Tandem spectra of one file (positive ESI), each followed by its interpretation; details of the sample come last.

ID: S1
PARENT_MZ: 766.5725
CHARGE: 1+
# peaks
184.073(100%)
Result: [M+H]+ of PC O-36:5, C44H80NO7P (rule-based lipid annotation). Only the total of carbons and double bonds is known.
Annotated peaks: 184.073 C5H15NO4P+

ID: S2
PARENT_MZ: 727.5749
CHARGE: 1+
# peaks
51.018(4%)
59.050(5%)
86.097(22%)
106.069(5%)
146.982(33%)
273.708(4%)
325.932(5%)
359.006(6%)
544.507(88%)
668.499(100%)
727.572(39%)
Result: Ion C39H81N2NaO6P+, likely [M+Na]+ of C39H81N2O6P; structure open. Class: Sphingolipids.
Annotated peaks: 59.050 C3H7O+; 86.097 C5H12N+; 146.982 C2H5NaO4P+; 544.507 C34H67NNaO2+; 668.499 C36H72NNaO6P+ (C3H9N lost); 727.572 C39H81N2NaO6P+ precursor

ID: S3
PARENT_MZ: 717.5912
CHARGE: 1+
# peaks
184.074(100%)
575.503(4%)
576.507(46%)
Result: Fragments are those of a sphingomyelin. Mass fits SM 35:1;O2, C40H81N2O6P, as [M+H]+.
Annotated peaks: 184.074 C5H15NO4P+

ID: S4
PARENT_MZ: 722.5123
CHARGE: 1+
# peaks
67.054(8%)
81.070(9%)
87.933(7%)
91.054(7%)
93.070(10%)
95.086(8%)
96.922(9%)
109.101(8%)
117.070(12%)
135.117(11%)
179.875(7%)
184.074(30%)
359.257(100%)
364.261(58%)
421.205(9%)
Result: The ion is C41H73NO7P+. Class: Glycerophospholipids.
Annotated peaks: 67.054 C5H7+; 81.070 C6H9+; 91.054 C7H7+; 93.070 C7H9+; 95.086 C7H11+; 109.101 C8H13+; 117.070 C9H9+; 135.117 C10H15+; 184.074 C5H15NO4P+; 359.257 C23H35O3+; 364.261 C18H39NO4P+

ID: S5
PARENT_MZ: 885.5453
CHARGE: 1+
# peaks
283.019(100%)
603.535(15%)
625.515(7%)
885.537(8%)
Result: Ion C45H83NaO13P+, likely [M+Na]+ of C45H83O13P; structure open. Class: Glycerophospholipids.
Annotated peaks: 283.019 C6H13NaO9P+; 885.537 C45H83NaO13P+ precursor

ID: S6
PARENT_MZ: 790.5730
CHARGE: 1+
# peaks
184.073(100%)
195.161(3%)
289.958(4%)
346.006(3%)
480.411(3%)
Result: Level 3: PC O-38:7 | C46H80NO7P | [M+H]+. Only the total of carbons and double bonds is known.
Annotated peaks: 184.073 C5H15NO4P+

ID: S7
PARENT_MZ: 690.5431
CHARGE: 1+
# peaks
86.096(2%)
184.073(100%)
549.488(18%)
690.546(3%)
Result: Ion C38H77NO7P+, likely [M+H]+ of C38H76NO7P; structure open. Class: Glycerophospholipids.
Annotated peaks: 184.073 C5H15NO4P+; 549.488 C35H65O4+; 690.546 C38H77NO7P+ precursor

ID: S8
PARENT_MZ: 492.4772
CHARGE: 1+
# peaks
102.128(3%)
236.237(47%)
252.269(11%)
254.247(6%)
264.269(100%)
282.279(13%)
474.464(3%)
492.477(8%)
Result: ceramide; Cer 32:1;O2; C32H63NO3; [M+H-H2O]+.
Annotated peaks: 236.237 C16H30N+; 252.269 C17H34N+; 254.247 C16H32NO+; 264.269 C18H34N+; 282.279 C18H36NO+; 492.477 C32H62NO2+ precursor

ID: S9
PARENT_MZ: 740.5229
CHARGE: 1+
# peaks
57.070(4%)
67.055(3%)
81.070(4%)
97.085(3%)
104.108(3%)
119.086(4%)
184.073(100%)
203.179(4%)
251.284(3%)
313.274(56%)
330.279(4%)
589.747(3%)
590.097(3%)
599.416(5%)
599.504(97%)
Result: The ion is C41H75NO8P+. Class: Glycerophospholipids.
Annotated peaks: 81.070 C6H9+; 184.073 C5H15NO4P+; 313.274 C19H37O3+; 330.279 C22H36NO+; 599.504 C39H67O4+

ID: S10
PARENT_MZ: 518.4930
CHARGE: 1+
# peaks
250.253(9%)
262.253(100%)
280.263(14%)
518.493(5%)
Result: The ion is C34H64NO2+.
Annotated peaks: 250.253 C17H32N+; 262.253 C18H32N+; 280.263 C18H34NO+; 518.493 C34H64NO2+ precursor

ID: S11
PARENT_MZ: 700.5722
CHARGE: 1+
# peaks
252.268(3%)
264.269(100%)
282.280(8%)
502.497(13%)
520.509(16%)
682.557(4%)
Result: Head-group and chain ions give hexosylceramide: HexCer 18:1;O2/16:0, C40H77NO8, [M+H]+. Double-bond positions are not determined.
Annotated peaks: 264.269 C18H34N+; 282.280 C18H36NO+; 502.497 C34H64NO+; 520.509 C34H66NO2+

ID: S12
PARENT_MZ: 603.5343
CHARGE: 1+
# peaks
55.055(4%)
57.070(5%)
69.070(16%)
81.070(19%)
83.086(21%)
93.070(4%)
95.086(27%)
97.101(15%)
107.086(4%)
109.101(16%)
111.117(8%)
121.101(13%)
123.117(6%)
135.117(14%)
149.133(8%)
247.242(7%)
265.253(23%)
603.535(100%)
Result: The ion is C39H71O4+. Class: Glycerolipids.
Annotated peaks: 55.055 C4H7+; 57.070 C4H9+; 69.070 C5H9+; 81.070 C6H9+; 83.086 C6H11+; 93.070 C7H9+; 95.086 C7H11+; 97.101 C7H13+; 107.086 C8H11+; 109.101 C8H13+; 111.117 C8H15+; 121.101 C9H13+; 123.117 C9H15+; 135.117 C10H15+; 149.133 C11H17+; 247.242 C18H31+; 265.253 C18H33O+; 603.535 C39H71O4+ precursor

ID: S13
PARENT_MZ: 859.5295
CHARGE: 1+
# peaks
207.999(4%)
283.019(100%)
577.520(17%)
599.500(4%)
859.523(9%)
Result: [M+Na]+ of PI 34:1, C43H81O13P.
Annotated peaks: 283.019 C6H13NaO9P+; 599.500 C37H68NaO4+; 859.523 C43H81NaO13P+ precursor

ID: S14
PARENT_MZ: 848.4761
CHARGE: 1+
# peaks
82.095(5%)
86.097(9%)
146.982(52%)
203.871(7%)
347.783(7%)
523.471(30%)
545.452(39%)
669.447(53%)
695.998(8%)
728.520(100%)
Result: No confident match or formula.

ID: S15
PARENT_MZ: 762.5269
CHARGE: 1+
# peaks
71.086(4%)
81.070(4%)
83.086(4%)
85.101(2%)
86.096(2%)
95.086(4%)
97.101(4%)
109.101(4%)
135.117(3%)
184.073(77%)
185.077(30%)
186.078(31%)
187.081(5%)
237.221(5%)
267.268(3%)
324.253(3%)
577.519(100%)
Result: Level 3: PS 34:1 | C40H76NO10P | [M+H]+.
Annotated peaks: 71.086 C5H11+; 83.086 C6H11+; 95.086 C7H11+; 237.221 C16H29O+; 577.519 C37H69O4+

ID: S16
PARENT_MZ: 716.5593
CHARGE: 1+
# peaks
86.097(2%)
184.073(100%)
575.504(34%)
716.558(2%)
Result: [M+H]+ of PC O-32:2, C40H78NO7P (rule-based lipid annotation).
Annotated peaks: 184.073 C5H15NO4P+; 575.504 C37H67O4+; 716.558 C40H79NO7P+ precursor

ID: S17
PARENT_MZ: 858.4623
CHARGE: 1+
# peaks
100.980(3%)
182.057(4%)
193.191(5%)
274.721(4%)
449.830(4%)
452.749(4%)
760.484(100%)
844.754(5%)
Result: Unknown.

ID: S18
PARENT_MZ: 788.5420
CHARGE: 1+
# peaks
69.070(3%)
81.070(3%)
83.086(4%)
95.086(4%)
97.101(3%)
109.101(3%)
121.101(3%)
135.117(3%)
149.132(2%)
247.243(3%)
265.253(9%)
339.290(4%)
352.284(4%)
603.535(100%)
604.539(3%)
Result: Level 3: PS 36:2 | C42H78NO10P | [M+H]+.
Annotated peaks: 265.253 C18H33O+; 603.535 C39H71O4+

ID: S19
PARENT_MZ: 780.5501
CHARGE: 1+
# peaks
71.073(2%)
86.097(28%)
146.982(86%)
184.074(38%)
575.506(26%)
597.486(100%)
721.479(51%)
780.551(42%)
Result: Ion C42H80NNaO8P+, likely [M+Na]+ of C42H80NO8P; structure open.
Annotated peaks: 86.097 C5H12N+; 146.982 C2H5NaO4P+; 721.479 C39H71NaO8P+ (C3H9N lost); 780.551 C42H80NNaO8P+ precursor

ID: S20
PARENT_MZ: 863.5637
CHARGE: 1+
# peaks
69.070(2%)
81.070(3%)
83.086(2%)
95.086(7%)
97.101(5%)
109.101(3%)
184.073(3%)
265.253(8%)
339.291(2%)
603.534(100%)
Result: Ion C45H84O13P+, likely [M+H]+ of C45H83O13P; structure open. Class: Glycerophospholipids.
Annotated peaks: 95.086 C7H11+; 97.101 C7H13+; 265.253 C18H33O+; 603.534 C39H71O4+

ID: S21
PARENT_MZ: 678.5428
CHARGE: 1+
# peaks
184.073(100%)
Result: [M+H]+ of PC O-29:0, C37H76NO7P (rule-based lipid annotation).
Annotated peaks: 184.073 C5H15NO4P+

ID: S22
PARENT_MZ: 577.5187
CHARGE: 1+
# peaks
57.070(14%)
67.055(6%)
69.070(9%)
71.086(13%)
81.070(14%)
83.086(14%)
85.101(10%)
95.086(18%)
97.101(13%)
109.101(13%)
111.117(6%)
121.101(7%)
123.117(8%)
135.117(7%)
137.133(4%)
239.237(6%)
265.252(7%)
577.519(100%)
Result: The ion is C37H69O4+. Class: Glycerolipids.
Annotated peaks: 57.070 C4H9+; 67.055 C5H7+; 69.070 C5H9+; 71.086 C5H11+; 81.070 C6H9+; 83.086 C6H11+; 85.101 C6H13+; 95.086 C7H11+; 97.101 C7H13+; 109.101 C8H13+; 111.117 C8H15+; 121.101 C9H13+; 123.117 C9H15+; 135.117 C10H15+; 137.133 C10H17+; 239.237 C16H31O+; 265.252 C18H33O+; 577.519 C37H69O4+ precursor

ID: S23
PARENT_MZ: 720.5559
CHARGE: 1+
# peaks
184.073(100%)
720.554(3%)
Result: The ion is C39H79NO8P+. Class: Glycerophospholipids.
Annotated peaks: 184.073 C5H15NO4P+; 720.554 C39H79NO8P+ precursor

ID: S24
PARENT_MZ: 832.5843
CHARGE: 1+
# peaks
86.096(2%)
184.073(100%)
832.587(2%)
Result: Ion C48H83NO8P+, likely [M+H]+ of C48H82NO8P; structure open. Class: Glycerophospholipids.
Annotated peaks: 184.073 C5H15NO4P+; 832.587 C48H83NO8P+ precursor

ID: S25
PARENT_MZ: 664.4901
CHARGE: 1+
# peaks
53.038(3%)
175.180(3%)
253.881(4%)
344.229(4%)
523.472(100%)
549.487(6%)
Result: Lipid: PE 30:0 (C35H70NO8P, [M+H]+).
Annotated peaks: 523.472 C33H63O4+

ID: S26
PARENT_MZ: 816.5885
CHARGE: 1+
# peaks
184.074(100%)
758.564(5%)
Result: Level 3: PC O-40:8 | C48H82NO7P | [M+H]+.
Annotated peaks: 184.074 C5H15NO4P+

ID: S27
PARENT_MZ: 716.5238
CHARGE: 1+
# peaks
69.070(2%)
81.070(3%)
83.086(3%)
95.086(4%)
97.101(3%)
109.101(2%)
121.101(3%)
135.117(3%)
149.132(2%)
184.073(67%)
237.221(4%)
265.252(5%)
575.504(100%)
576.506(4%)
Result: The ion is C39H75NO8P+. Class: Glycerophospholipids.
Annotated peaks: 95.086 C7H11+; 184.073 C5H15NO4P+; 237.221 C16H29O+; 265.252 C18H33O+; 575.504 C37H67O4+

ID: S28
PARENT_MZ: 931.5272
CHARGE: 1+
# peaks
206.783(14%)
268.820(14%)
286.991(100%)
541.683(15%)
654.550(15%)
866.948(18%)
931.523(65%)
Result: No confident match or formula.

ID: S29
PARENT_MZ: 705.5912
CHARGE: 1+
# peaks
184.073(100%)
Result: The ion is C39H82N2O6P+. Class: Sphingolipids.
Annotated peaks: 184.073 C5H15NO4P+

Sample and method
Species: Homo sapiens
Instrument: Thermo Q Exactive Orbitrap
Run details: genotype: wild type control; extract: butanol-methanol 1:1; material: prostate cancer cells; strain: 22Rv1; condition: 22rv1_CTL; chromatography: Reversed phase; Acquity CSH C18 (100 x 2.1mm, 1.7um)
Title: THEM6-mediated lipid remodelling sustains stress resistance in cancer (Part 2)
